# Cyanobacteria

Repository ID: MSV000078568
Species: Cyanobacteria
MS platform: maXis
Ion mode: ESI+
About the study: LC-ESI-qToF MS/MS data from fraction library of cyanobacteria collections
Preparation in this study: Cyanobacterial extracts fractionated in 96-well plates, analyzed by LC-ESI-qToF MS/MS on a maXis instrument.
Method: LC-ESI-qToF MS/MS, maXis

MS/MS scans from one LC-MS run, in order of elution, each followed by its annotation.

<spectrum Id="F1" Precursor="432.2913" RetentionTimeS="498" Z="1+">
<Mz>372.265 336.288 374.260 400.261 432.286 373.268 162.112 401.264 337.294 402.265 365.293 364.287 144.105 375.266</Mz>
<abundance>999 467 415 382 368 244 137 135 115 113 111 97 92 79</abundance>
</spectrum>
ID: Likely formula C23H42ClNO4 ([M+H]+, ion C23H43ClNO4+).

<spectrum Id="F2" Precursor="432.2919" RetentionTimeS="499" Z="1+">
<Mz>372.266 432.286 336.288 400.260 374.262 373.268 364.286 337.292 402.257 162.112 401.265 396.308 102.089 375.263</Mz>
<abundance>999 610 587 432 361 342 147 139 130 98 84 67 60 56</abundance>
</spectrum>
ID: Likely formula C23H42ClNO4 ([M+H]+, ion C23H43ClNO4+).

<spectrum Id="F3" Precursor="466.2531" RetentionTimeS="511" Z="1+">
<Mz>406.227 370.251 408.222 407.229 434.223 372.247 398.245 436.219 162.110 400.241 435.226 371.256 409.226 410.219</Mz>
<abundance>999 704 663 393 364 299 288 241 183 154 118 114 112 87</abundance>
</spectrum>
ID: Likely formula C23H41Cl2NO4 ([M+H]+, ion C23H42Cl2NO4+).
Candidates for C23H41Cl2NO4 [M+H]+, with the chance of each: Columbamide A, COCC(COC(C)=O)N(C)C(=O)CCC=CCCCCC(Cl)CCCCCCCl: 0.30 | CCCCCCC(Cl)C(Cl)CCCCC=CCC(=O)N(C)C(COC)COC(C)=O (in silico): 0.05 | something else: 0.65
